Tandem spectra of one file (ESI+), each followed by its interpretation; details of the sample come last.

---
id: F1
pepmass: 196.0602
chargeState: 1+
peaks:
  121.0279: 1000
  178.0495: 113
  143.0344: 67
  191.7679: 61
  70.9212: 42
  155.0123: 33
Peaks explained: 178.0495 C9H8NO3+, 121.0279 C7H5O2+. C9H10NO4+; most likely C9H9NO4 as [M+H]+. No structure assigned. (p = 1.00). RT = 5.7 min.
Structure candidates for C9H9NO4 [M+H]+, most likely first: Salicyluric acid, O=C(O)CNC(=O)c1ccccc1O (0.16); m-Hydroxyhippuric acid, O=C(O)CNC(=O)c1cccc(O)c1 (0.09); not listed (0.75)

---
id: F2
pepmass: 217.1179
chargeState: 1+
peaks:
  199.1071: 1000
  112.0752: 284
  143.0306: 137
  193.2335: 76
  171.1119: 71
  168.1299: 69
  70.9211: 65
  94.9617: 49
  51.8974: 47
Peaks explained: 199.1071 C9H15N2O3+, 112.0752 C6H10NO+. C9H17N2O4+; most likely C9H16N2O4 as [M+H]+. No structure assigned. Class: Carboxylic acids and derivatives. (p = 0.94). RT = 1.9 min.
Structure candidates for C9H16N2O4 [M+H]+, most likely first: 2,5-Bis(acetylamino)pentanoic acid, CC(=O)NCCCC(NC(C)=O)C(=O)O (0.09); 6-acetamido-2-formamidohexanoic acid, CC(=O)NCCCCC(NC=O)C(=O)O (0.05); 2-acetamido-6-formamidohexanoic acid, CC(=O)NC(CCCCNC=O)C(=O)O (in silico) (0.03); not listed (0.83)

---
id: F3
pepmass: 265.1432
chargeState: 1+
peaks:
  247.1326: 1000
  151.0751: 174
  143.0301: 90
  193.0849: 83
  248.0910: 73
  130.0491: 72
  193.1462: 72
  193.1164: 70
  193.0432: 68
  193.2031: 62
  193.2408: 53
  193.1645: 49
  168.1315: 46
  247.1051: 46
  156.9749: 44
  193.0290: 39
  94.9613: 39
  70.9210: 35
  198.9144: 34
Assigned ions: 247.1326 C15H19O3+, 193.0849 C11H13O3+, 151.0751 C9H11O2+. The ion is C15H21O4+. May be an in-source fragment. (p = 0.99). RT = 6.7 min

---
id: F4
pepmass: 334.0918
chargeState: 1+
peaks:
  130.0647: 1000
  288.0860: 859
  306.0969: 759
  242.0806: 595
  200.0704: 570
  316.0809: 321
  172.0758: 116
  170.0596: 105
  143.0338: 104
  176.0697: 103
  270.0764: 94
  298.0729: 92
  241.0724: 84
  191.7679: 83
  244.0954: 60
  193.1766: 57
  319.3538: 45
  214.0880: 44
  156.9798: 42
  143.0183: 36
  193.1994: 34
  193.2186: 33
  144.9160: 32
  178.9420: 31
Main product ions: 306.0969 C15H16NO6+, 288.0860 C15H14NO5+, 130.0647 C9H8N+. The ion is C16H16NO7+. (p = 0.99). RT = 5.4 min

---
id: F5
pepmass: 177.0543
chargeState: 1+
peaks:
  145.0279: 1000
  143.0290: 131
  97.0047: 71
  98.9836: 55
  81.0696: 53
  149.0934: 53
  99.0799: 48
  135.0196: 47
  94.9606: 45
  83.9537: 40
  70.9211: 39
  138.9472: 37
C10H9O3+; most likely C10H8O3 as [M+H]+. No structure assigned. (p = 0.93). RT = 4.3 min

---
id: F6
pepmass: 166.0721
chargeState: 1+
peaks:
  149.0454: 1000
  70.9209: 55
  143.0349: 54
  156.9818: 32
C6H8N5O+; most likely C6H7N5O as [M+H]+. No structure assigned. (p = 0.97). RT = 1.9 min.
Structure candidates for C6H7N5O [M+H]+, most likely first: 9-Methylguanine, Cn1cnc2c(O)nc(N)nc21 (0.15); 1-Methylguanine, Cn1c(N)nc2nc[nH]c2c1=O (0.04); 6-amino-4,7-dihydro-1H-pyrimido[5,4-d]pyrimidin-8-one, Nc1nc2c(c(=O)[nH]1)NC=NC2 (0.03); not listed (0.78)

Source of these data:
Organism: Homo sapiens
Instrument: LTQ Orbitrap
Sample metadata: treatment: blueberry (Vaccinium corymbosum) supplement; time: 360 min; material: urine; method: positive ionization, DDA, LTQ Orbitrap
Project: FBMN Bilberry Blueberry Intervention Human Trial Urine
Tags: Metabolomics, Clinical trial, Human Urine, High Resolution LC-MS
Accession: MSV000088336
